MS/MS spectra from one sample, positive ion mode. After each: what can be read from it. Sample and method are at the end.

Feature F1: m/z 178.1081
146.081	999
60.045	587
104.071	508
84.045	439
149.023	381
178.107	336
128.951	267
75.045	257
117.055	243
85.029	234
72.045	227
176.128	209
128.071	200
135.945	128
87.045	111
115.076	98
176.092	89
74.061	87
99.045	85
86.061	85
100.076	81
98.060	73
C7H16NO4+; most likely C7H15NO4 as [M+H]+. No structure assigned. Class: Organooxygen compounds. Elutes at 77 s.
Peak assignments: 60.045 C2H6NO+ | 72.045 C3H6NO+ | 74.061 C3H8NO+ | 75.045 C3H7O2+ | 84.045 C4H6NO+ (C3H10O3 lost) | 85.029 C4H5O2+ (C3H11NO2 lost) | 86.061 C4H8NO+ (C3H8O3 lost) | 87.045 C4H7O2+ (C3H9NO2 lost) | 98.060 C5H8NO+ (C2H8O3 lost) | 99.045 C5H7O2+ (C2H9NO2 lost) | 100.076 C5H10NO+ (C2H6O3 lost) | 104.071 C4H10NO2+ (C3H6O2 lost) | 115.076 C6H11O2+ (CH5NO2 lost) | 117.055 C5H9O3+ (C2H7NO lost) | 128.071 C6H10NO2+ (CH6O2 lost) | 146.081 C6H12NO3+ (CH4O lost) | 178.107 precursor

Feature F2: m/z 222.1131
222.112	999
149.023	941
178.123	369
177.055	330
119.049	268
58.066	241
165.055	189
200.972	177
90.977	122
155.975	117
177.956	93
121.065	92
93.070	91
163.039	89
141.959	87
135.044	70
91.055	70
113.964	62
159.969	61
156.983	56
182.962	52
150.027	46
The ion is C12H16NO3+. Elutes at 18 s.
Peak assignments: 58.066 C3H8N+ | 91.055 C7H7+ | 93.070 C7H9+ | 119.049 C8H7O+ | 121.065 C8H9O+ | 135.044 C8H7O2+ (C4H9NO lost) | 149.023 C8H5O3+ (C4H11N lost) | 163.039 C9H7O3+ (C3H9N lost) | 165.055 C9H9O3+ (C3H7N lost) | 177.055 C10H9O3+ (C2H7N lost) | 178.123 C11H16NO+ (CO2 lost) | 222.112 precursor
Candidates for C12H16NO3 [M]+, with the chance of each: C[N+](C)(C)CC(=O)c1ccc(C(=O)O)cc1 (in silico) 0.10 | [2-(1,3-benzodioxol-5-yl)-2-oxoethyl]-trimethylazanium, C[N+](C)(C)CC(=O)c1ccc2c(c1)OCO2 0.03 | something else 0.87

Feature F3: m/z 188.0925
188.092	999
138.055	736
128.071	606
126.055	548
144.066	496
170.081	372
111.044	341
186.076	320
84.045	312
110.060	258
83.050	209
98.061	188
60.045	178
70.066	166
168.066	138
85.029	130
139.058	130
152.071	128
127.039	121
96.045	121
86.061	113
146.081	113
The ion is C8H14NO4+. Elutes at 60 s.
Peak assignments: 60.045 C2H6NO+ | 70.066 C4H8N+ | 83.050 C5H7O+ | 84.045 C4H6NO+ | 85.029 C4H5O2+ | 86.061 C4H8NO+ | 96.045 C5H6NO+ (C3H8O3 lost) | 98.061 C5H8NO+ (C3H6O3 lost) | 110.060 C6H8NO+ (C2H6O3 lost) | 111.044 C6H7O2+ (C2H7NO2 lost) | 126.055 C6H8NO2+ (C2H6O2 lost) | 127.039 C6H7O3+ (C2H7NO lost) | 128.071 C6H10NO2+ (C2H4O2 lost) | 138.055 C7H8NO2+ (CH6O2 lost) | 144.066 C6H10NO3+ (C2H4O lost) | 146.081 C6H12NO3+ (C2H2O lost) | 152.071 C8H10NO2+ (2 H2O lost) | 170.081 C8H12NO3+ (H2O lost) | 188.092 precursor

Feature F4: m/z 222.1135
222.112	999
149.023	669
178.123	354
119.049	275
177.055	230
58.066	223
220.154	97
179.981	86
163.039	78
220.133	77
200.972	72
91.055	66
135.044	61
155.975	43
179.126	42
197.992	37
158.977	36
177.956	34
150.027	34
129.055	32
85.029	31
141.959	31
The ion is C12H16NO3+. Elutes at 74 s.
Peak assignments: 58.066 C3H8N+ | 85.029 C4H5O2+ | 91.055 C7H7+ | 119.049 C8H7O+ | 129.055 C6H9O3+ (C6H7N lost) | 135.044 C8H7O2+ (C4H9NO lost) | 149.023 C8H5O3+ (C4H11N lost) | 163.039 C9H7O3+ (C3H9N lost) | 177.055 C10H9O3+ (C2H7N lost) | 178.123 C11H16NO+ (CO2 lost) | 222.112 precursor
Candidates for C12H16NO3 [M]+, with the chance of each: C[N+](C)(C)CC(=O)c1ccc(C(=O)O)cc1 (in silico) 0.10 | [2-(1,3-benzodioxol-5-yl)-2-oxoethyl]-trimethylazanium, C[N+](C)(C)CC(=O)c1ccc2c(c1)OCO2 0.03 | something else 0.87

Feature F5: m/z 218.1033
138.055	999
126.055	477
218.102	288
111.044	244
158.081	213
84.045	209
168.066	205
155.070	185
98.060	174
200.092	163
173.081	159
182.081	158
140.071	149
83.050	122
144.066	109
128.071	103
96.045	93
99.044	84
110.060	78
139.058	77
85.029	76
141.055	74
The ion is C9H16NO5+. Possibly formed in the source. Elutes at 75 s.
Peak assignments: 83.050 C5H7O+ | 84.045 C4H6NO+ | 85.029 C4H5O2+ | 96.045 C5H6NO+ | 98.060 C5H8NO+ | 99.044 C5H7O2+ | 110.060 C6H8NO+ | 111.044 C6H7O2+ | 126.055 C6H8NO2+ (C3H8O3 lost) | 128.071 C6H10NO2+ (C3H6O3 lost) | 138.055 C7H8NO2+ (C2H8O3 lost) | 140.071 C7H10NO2+ (C2H6O3 lost) | 141.055 C7H9O3+ (C2H7NO2 lost) | 144.066 C6H10NO3+ (C3H6O2 lost) | 155.070 C8H11O3+ (CH5NO2 lost) | 158.081 C7H12NO3+ (C2H4O2 lost) | 168.066 C8H10NO3+ (CH6O2 lost) | 173.081 C8H13O4+ (CH3NO lost) | 182.081 C9H12NO3+ (2 H2O lost) | 200.092 C9H14NO4+ (H2O lost) | 218.102 precursor

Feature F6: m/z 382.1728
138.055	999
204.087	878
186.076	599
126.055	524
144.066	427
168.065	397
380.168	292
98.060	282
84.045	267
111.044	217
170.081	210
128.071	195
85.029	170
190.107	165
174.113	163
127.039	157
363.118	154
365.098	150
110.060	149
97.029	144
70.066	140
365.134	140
C15H28NO10+; most likely C15H27NO10 as [M+H]+. No structure assigned. Class: Organooxygen compounds. Elutes at 62 s.
Peak assignments: 70.066 C4H8N+ | 84.045 C4H6NO+ | 85.029 C4H5O2+ | 97.029 C5H5O2+ | 98.060 C5H8NO+ | 110.060 C6H8NO+ | 111.044 C6H7O2+ | 126.055 C6H8NO2+ | 127.039 C6H7O3+ | 128.071 C6H10NO2+ | 138.055 C7H8NO2+ | 144.066 C6H10NO3+ | 168.065 C8H10NO3+ | 170.081 C8H12NO3+ | 174.113 C8H16NO3+ | 186.076 C8H12NO4+ | 190.107 C8H16NO4+ | 204.087 C8H14NO5+

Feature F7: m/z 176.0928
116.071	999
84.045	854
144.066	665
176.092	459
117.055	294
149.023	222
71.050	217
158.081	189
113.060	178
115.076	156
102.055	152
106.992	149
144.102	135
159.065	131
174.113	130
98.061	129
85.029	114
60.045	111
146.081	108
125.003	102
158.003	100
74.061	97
The ion is C7H14NO4+. Class: Carboxylic acids and derivatives. Elutes at 61 s.
Peak assignments: 60.045 C2H6NO+ | 71.050 C4H7O+ | 74.061 C3H8NO+ | 84.045 C4H6NO+ (C3H8O3 lost) | 85.029 C4H5O2+ (C3H9NO2 lost) | 98.061 C5H8NO+ (C2H6O3 lost) | 102.055 C4H8NO2+ (C3H6O2 lost) | 113.060 C6H9O2+ (CH5NO2 lost) | 115.076 C6H11O2+ (CH3NO2 lost) | 116.071 C5H10NO2+ (C2H4O2 lost) | 117.055 C5H9O3+ (C2H5NO lost) | 144.066 C6H10NO3+ (CH4O lost) | 146.081 C6H12NO3+ (CH2O lost) | 158.081 C7H12NO3+ (H2O lost) | 159.065 C7H11O4+ (NH3 lost) | 176.092 precursor

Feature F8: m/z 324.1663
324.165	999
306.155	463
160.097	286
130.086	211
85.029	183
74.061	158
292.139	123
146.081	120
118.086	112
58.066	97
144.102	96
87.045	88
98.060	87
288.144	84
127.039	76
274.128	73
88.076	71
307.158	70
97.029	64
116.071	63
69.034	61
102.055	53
C13H26NO8+; most likely C13H25NO8 as [M+H]+. No structure assigned. Elutes at 77 s.
Peak assignments: 58.066 C3H8N+ | 69.034 C4H5O+ | 74.061 C3H8NO+ | 85.029 C4H5O2+ | 87.045 C4H7O2+ | 88.076 C4H10NO+ | 97.029 C5H5O2+ | 98.060 C5H8NO+ | 102.055 C4H8NO2+ | 116.071 C5H10NO2+ | 118.086 C5H12NO2+ | 127.039 C6H7O3+ | 130.086 C6H12NO2+ | 144.102 C7H14NO2+ | 146.081 C6H12NO3+ | 160.097 C7H14NO3+ | 274.128 C12H20NO6+ (CH6O2 lost) | 288.144 C13H22NO6+ (2 H2O lost) | 292.139 C12H22NO7+ (CH4O lost) | 306.155 C13H24NO7+ (H2O lost) | 324.165 precursor

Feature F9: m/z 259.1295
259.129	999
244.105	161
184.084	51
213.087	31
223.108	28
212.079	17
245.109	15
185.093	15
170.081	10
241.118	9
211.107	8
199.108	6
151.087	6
C11H19N2O5+; most likely C11H18N2O5 as [M+H]+. No structure assigned. Elutes at 76 s.
Peak assignments: 170.081 C8H12NO3+ (C3H7NO2 lost) | 184.084 C8H12N2O3+• | 185.093 C8H13N2O3+ (C3H6O2 lost) | 211.107 C10H15N2O3+ (CH4O2 lost) | 212.079 C9H12N2O4+• | 213.087 C9H13N2O4+ (C2H6O lost) | 223.108 C11H15N2O3+ (2 H2O lost) | 241.118 C11H17N2O4+ (H2O lost) | 244.105 C10H16N2O5+• | 259.129 precursor
Candidates for C11H18N2O5 [M+H]+, with the chance of each: aplysiapalythine C, CN=C1CC(O)(CO)CC(NCC(=O)O)=C1OC 0.29 | COC1=C(NC=C(O)CO)CC(O)(CO)CC1=N (in silico) 0.06 | something else 0.65

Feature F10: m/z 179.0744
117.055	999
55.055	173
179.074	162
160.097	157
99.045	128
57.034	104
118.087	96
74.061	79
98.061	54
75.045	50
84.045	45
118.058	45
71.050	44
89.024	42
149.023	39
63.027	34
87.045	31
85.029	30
C7H14O3S, [M+H]+: C[S+](C)CCC(O)CC(=O)[O-] or an isomer (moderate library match). Class: Organic acids and derivatives / Hydroxy acids and derivatives. Elutes at 57 s.
Peak assignments: 55.055 C4H7+ | 57.034 C3H5O+ | 63.027 C2H7S+ | 71.050 C4H7O+ | 75.045 C3H7O2+ | 87.045 C4H7O2+ (C3H8OS lost) | 89.024 C3H5O3+ (C4H10S lost) | 99.045 C5H7O2+ (C2H8OS lost) | 117.055 C5H9O3+ (C2H6S lost) | 179.074 precursor

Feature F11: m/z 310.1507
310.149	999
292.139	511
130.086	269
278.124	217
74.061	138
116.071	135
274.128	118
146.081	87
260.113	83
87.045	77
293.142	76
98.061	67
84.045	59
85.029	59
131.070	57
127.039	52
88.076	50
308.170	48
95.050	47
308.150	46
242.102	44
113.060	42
The ion is C12H24NO8+. Elutes at 59 s.
Peak assignments: 74.061 C3H8NO+ | 84.045 C4H6NO+ | 85.029 C4H5O2+ | 87.045 C4H7O2+ | 88.076 C4H10NO+ | 95.050 C6H7O+ | 98.061 C5H8NO+ | 113.060 C6H9O2+ | 116.071 C5H10NO2+ | 127.039 C6H7O3+ | 130.086 C6H12NO2+ | 131.070 C6H11O3+ | 146.081 C6H12NO3+ | 242.102 C11H16NO5+ (CH8O3 lost) | 260.113 C11H18NO6+ (CH6O2 lost) | 274.128 C12H20NO6+ (2 H2O lost) | 278.124 C11H20NO7+ (CH4O lost) | 292.139 C12H22NO7+ (H2O lost) | 310.149 precursor

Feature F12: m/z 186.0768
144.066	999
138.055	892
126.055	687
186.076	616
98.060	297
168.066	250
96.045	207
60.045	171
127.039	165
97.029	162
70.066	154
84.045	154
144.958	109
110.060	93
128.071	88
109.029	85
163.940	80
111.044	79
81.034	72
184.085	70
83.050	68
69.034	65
The ion is C8H12NO4+. Class: Organooxygen compounds. Possibly formed in the source. Elutes at 77 s.
Peak assignments: 60.045 C2H6NO+ | 69.034 C4H5O+ | 70.066 C4H8N+ | 81.034 C5H5O+ | 83.050 C5H7O+ | 84.045 C4H6NO+ | 96.045 C5H6NO+ (C3H6O3 lost) | 97.029 C5H5O2+ (C3H7NO2 lost) | 98.060 C5H8NO+ (C3H4O3 lost) | 109.029 C6H5O2+ (C2H7NO2 lost) | 110.060 C6H8NO+ (C2H4O3 lost) | 111.044 C6H7O2+ (C2H5NO2 lost) | 126.055 C6H8NO2+ (C2H4O2 lost) | 127.039 C6H7O3+ (C2H5NO lost) | 128.071 C6H10NO2+ (C2H2O2 lost) | 138.055 C7H8NO2+ (CH4O2 lost) | 144.066 C6H10NO3+ (C2H2O lost) | 168.066 C8H10NO3+ (H2O lost) | 186.076 precursor

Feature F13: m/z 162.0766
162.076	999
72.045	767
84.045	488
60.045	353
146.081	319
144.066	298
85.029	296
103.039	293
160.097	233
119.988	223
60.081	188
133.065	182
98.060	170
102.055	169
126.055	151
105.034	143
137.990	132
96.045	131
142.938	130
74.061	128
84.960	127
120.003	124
The ion is C6H12NO4+. Elutes at 55 s.
Peak assignments: 60.045 C2H6NO+ | 60.081 C3H10N+ | 72.045 C3H6NO+ (C3H6O3 lost) | 74.061 C3H8NO+ (C3H4O3 lost) | 84.045 C4H6NO+ (C2H6O3 lost) | 85.029 C4H5O2+ (C2H7NO2 lost) | 96.045 C5H6NO+ (CH6O3 lost) | 98.060 C5H8NO+ (CH2O2 + H2O lost) | 102.055 C4H8NO2+ (C2H4O2 lost) | 103.039 C4H7O3+ (C2H5NO lost) | 126.055 C6H8NO2+ (2 H2O lost) | 144.066 C6H10NO3+ (H2O lost) | 162.076 precursor

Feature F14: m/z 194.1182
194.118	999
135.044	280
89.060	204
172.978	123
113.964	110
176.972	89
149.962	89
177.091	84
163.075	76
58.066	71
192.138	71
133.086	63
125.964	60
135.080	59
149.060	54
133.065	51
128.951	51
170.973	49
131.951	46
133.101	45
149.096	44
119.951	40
C11H16NO2+; most likely C11H15NO2 as [M+H]+. No structure assigned. Elutes at 13 s.
Peak assignments: 58.066 C3H8N+ | 133.065 C9H9O+ (C2H7NO lost) | 133.101 C10H13+ (CH3NO2 lost) | 135.044 C8H7O2+ (C3H9N lost) | 135.080 C9H11O+ (C2H5NO lost) | 149.060 C9H9O2+ (C2H7N lost) | 149.096 C10H13O+ (CH3NO lost) | 163.075 C10H11O2+ (CH5N lost) | 177.091 C11H13O2+ (NH3 lost) | 194.118 precursor
Candidates for C11H15NO2 [M+H]+, with the chance of each: 3,4-Methylenedioxy-N-methylamphetamine (MDMA), CNC(C)Cc1ccc2c(c1)OCO2 0.24 | 1,3-Benzodioxolylbutanamine, CCC(N)Cc1ccc2c(c1)OCO2 0.08 | CNC(C)Cc1cccc(C(=O)O)c1 (in silico) 0.04 | something else 0.64

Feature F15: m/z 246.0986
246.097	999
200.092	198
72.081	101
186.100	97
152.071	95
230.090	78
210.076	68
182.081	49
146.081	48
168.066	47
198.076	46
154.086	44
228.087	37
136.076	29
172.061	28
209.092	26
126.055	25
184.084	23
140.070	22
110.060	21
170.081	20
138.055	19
The ion is C10H16NO6+. Elutes at 61 s.
Peak assignments: 72.081 C4H10N+ | 110.060 C6H8NO+ | 126.055 C6H8NO2+ | 136.076 C8H10NO+ | 138.055 C7H8NO2+ | 140.070 C7H10NO2+ | 146.081 C6H12NO3+ | 152.071 C8H10NO2+ (C2H6O4 lost) | 154.086 C8H12NO2+ (C2H4O4 lost) | 168.066 C8H10NO3+ (C2H6O3 lost) | 170.081 C8H12NO3+ (C2H4O3 lost) | 172.061 C7H10NO4+ (C3H6O2 lost) | 182.081 C9H12NO3+ (CH2O2 + H2O lost) | 198.076 C9H12NO4+ (CH4O2 lost) | 200.092 C9H14NO4+ (CH2O2 lost) | 210.076 C10H12NO4+ (2 H2O lost) | 228.087 C10H14NO5+ (H2O lost) | 246.097 precursor

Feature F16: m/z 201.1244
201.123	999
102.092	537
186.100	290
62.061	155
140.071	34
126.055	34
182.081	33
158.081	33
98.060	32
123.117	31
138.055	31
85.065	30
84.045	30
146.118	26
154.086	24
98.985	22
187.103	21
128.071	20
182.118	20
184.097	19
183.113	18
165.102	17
The ion is C9H17N2O3+. Elutes at 59 s.
Peak assignments: 62.061 C2H8NO+ | 84.045 C4H6NO+ | 85.065 C5H9O+ | 98.060 C5H8NO+ | 102.092 C5H12NO+ (C4H5NO2 lost) | 126.055 C6H8NO2+ (C3H9NO lost) | 138.055 C7H8NO2+ (C2H9NO lost) | 140.071 C7H10NO2+ (C2H7NO lost) | 146.118 C7H16NO2+ (C2HNO lost) | 154.086 C8H12NO2+ (CH5NO lost) | 158.081 C7H12NO3+ (C2H5N lost) | 201.123 precursor

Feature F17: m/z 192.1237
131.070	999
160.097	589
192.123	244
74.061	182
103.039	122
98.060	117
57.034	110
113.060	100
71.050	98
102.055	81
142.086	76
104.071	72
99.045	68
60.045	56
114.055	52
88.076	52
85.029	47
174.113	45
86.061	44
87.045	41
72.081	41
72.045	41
The ion is C8H18NO4+. Elutes at 78 s.
Peak assignments: 57.034 C3H5O+ | 60.045 C2H6NO+ | 71.050 C4H7O+ | 72.045 C3H6NO+ | 72.081 C4H10N+ | 74.061 C3H8NO+ | 85.029 C4H5O2+ | 86.061 C4H8NO+ | 87.045 C4H7O2+ | 88.076 C4H10NO+ | 98.060 C5H8NO+ (C3H10O3 lost) | 99.045 C5H7O2+ (C3H11NO2 lost) | 102.055 C4H8NO2+ (C4H10O2 lost) | 103.039 C4H7O3+ (C4H11NO lost) | 104.071 C4H10NO2+ (C4H8O2 lost) | 113.060 C6H9O2+ (C2H9NO2 lost) | 114.055 C5H8NO2+ (C3H10O2 lost) | 131.070 C6H11O3+ (C2H7NO lost) | 142.086 C7H12NO2+ (CH6O2 lost) | 160.097 C7H14NO3+ (CH4O lost) | 174.113 C8H16NO3+ (H2O lost) | 192.123 precursor

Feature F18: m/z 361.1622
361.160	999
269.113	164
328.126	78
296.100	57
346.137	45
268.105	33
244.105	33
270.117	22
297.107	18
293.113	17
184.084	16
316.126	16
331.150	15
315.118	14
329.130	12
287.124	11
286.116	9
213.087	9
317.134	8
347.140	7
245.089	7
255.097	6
C15H25N2O8+; most likely C15H24N2O8 as [M+H]+. No structure assigned. Class: Carboxylic acids and derivatives. Elutes at 60 s.
Peak assignments: 213.087 C9H13N2O4+ | 244.105 C10H16N2O5+• | 268.105 C12H16N2O5+• | 269.113 C12H17N2O5+ (C3H8O3 lost) | 287.124 C12H19N2O6+ (C3H6O2 lost) | 293.113 C14H17N2O5+ (CH8O3 lost) | 296.100 C13H16N2O6+• | 315.118 C13H19N2O7+ (C2H6O lost) | 317.134 C13H21N2O7+ (C2H4O lost) | 328.126 C14H20N2O7+• | 331.150 C14H23N2O7+ (CH2O lost) | 346.137 C14H22N2O8+• | 361.160 precursor

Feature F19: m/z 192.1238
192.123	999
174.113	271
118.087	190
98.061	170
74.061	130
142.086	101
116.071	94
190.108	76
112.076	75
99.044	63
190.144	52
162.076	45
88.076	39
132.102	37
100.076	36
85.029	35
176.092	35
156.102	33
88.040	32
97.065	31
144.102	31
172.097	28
C8H18NO4+; most likely C8H17NO4 as [M+H]+. No structure assigned. Elutes at 58 s.
Peak assignments: 74.061 C3H8NO+ | 85.029 C4H5O2+ | 88.040 C3H6NO2+ | 88.076 C4H10NO+ | 97.065 C6H9O+ (C2H9NO3 lost) | 98.061 C5H8NO+ (C3H10O3 lost) | 99.044 C5H7O2+ (C3H11NO2 lost) | 100.076 C5H10NO+ (C3H8O3 lost) | 112.076 C6H10NO+ (C2H8O3 lost) | 116.071 C5H10NO2+ (C3H8O2 lost) | 118.087 C5H12NO2+ (C3H6O2 lost) | 132.102 C6H14NO2+ (C2H4O2 lost) | 142.086 C7H12NO2+ (CH6O2 lost) | 144.102 C7H14NO2+ (CH4O2 lost) | 156.102 C8H14NO2+ (2 H2O lost) | 162.076 C6H12NO4+ (C2H6 lost) | 174.113 C8H16NO3+ (H2O lost) | 176.092 C7H14NO4+ (CH4 lost) | 192.123 precursor

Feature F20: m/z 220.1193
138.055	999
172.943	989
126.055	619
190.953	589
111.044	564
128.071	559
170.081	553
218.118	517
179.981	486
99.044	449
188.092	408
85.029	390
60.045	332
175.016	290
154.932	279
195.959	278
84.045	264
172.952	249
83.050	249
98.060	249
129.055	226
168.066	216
The ion is C9H18NO5+. Elutes at 68 s.
Peak assignments: 60.045 C2H6NO+ | 83.050 C5H7O+ | 84.045 C4H6NO+ | 85.029 C4H5O2+ | 98.060 C5H8NO+ | 99.044 C5H7O2+ | 111.044 C6H7O2+ | 126.055 C6H8NO2+ (C3H10O3 lost) | 128.071 C6H10NO2+ (C3H8O3 lost) | 129.055 C6H9O3+ (C3H9NO2 lost) | 138.055 C7H8NO2+ (C2H10O3 lost) | 168.066 C8H10NO3+ (CH8O2 lost) | 170.081 C8H12NO3+ (CH6O2 lost) | 188.092 C8H14NO4+ (CH4O lost)
Candidates for C9H17NO5 [M+H]+, with the chance of each: COC1OC(C)C(O)C(NC(C)=O)C1O 0.18 | N-[(4,5-dihydroxy-2-methoxyoxan-3-yl)methyl]acetamide, COC1OCC(O)C(O)C1CNC(C)=O 0.05 | something else 0.77

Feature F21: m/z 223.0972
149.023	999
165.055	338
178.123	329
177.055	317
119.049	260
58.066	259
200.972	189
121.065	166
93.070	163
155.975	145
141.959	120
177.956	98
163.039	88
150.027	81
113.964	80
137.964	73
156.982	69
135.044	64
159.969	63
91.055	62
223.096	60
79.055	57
C12H15O4+; most likely C12H14O4 as [M+H]+. No structure assigned. Elutes at 19 s.
Peak assignments: 79.055 C6H7+ | 91.055 C7H7+ | 93.070 C7H9+ | 119.049 C8H7O+ | 121.065 C8H9O+ | 135.044 C8H7O2+ (C4H8O2 lost) | 149.023 C8H5O3+ (C4H10O lost) | 163.039 C9H7O3+ (C3H8O lost) | 165.055 C9H9O3+ (C3H6O lost) | 177.055 C10H9O3+ (C2H6O lost) | 223.096 precursor

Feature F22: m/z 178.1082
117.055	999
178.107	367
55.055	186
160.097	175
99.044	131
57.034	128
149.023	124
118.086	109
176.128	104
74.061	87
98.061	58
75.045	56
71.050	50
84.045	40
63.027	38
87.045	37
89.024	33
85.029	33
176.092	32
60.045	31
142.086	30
C7H16NO4+; most likely C7H15NO4 as [M+H]+. No structure assigned. Elutes at 57 s.
Peak assignments: 55.055 C4H7+ | 57.034 C3H5O+ | 71.050 C4H7O+ | 74.061 C3H8NO+ | 75.045 C3H7O2+ | 84.045 C4H6NO+ (C3H10O3 lost) | 98.061 C5H8NO+ (C2H8O3 lost) | 99.044 C5H7O2+ (C2H9NO2 lost) | 117.055 C5H9O3+ (C2H7NO lost) | 118.086 C5H12NO2+ (C2H4O2 lost) | 160.097 C7H14NO3+ (H2O lost) | 178.107 precursor

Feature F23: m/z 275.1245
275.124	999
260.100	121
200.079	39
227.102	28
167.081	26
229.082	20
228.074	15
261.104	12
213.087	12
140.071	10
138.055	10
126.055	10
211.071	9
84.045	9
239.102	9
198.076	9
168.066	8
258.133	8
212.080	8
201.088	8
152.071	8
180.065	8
C11H19N2O6+; most likely C11H18N2O6 as [M+H]+. No structure assigned. Elutes at 76 s.
Peak assignments: 84.045 C4H6NO+ | 126.055 C6H8NO2+ | 138.055 C7H8NO2+ | 140.071 C7H10NO2+ | 152.071 C8H10NO2+ | 167.081 C8H11N2O2+ | 168.066 C8H10NO3+ | 180.065 C9H10NO3+ (C2H9NO3 lost) | 198.076 C9H12NO4+ (C2H7NO2 lost) | 200.079 C8H12N2O4+• | 201.088 C8H13N2O4+ (C3H6O2 lost) | 211.071 C9H11N2O4+ (C2H8O2 lost) | 213.087 C9H13N2O4+ (C2H6O2 lost) | 227.102 C10H15N2O4+ (CH4O2 lost) | 228.074 C9H12N2O5+• | 229.082 C9H13N2O5+ (C2H6O lost) | 239.102 C11H15N2O4+ (2 H2O lost) | 260.100 C10H16N2O6+• | 275.124 precursor

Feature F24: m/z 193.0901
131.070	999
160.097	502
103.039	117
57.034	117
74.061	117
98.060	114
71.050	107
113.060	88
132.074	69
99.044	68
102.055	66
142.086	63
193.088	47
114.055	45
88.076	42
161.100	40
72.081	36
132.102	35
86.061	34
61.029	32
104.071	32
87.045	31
C8H17O3S+; most likely C8H17O3S as [M]+. No structure assigned. Elutes at 77 s.
Peak assignments: 57.034 C3H5O+ | 71.050 C4H7O+ | 99.044 C5H7O2+ (C3H10OS lost) | 103.039 C4H7O3+ (C4H10S lost) | 113.060 C6H9O2+ (C2H8OS lost) | 131.070 C6H11O3+ (C2H6S lost) | 193.088 precursor

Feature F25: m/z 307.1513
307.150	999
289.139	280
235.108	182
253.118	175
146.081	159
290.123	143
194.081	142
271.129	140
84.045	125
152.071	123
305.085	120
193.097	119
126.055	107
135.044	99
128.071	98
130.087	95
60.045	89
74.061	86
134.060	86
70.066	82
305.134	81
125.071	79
C12H23N2O7+; most likely C12H22N2O7 as [M+H]+. No structure assigned. Elutes at 59 s.
Peak assignments: 60.045 C2H6NO+ | 70.066 C4H8N+ | 74.061 C3H8NO+ | 84.045 C4H6NO+ | 125.071 C6H9N2O+ | 126.055 C6H8NO2+ | 128.071 C6H10NO2+ | 130.087 C6H12NO2+ | 134.060 C8H8NO+ | 135.044 C8H7O2+ | 146.081 C6H12NO3+ | 152.071 C8H10NO2+ | 193.097 C10H13N2O2+ | 194.081 C10H12NO3+ | 235.108 C12H15N2O3+ (H8O4 lost) | 253.118 C12H17N2O4+ (3 H2O lost) | 271.129 C12H19N2O5+ (2 H2O lost) | 289.139 C12H21N2O6+ (H2O lost) | 290.123 C12H20NO7+ (NH3 lost) | 307.150 precursor

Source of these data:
Listed for the study as a whole: Synechococcus, environmental samples
Acquired on: Q Exactive HF-X
Preparation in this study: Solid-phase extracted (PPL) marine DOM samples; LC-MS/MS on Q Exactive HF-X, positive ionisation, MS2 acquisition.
Method: positive mode, MS2, Q Exactive HF-X
Data set: DOM Interlab-LCMS 2021 - lab 18
Accession: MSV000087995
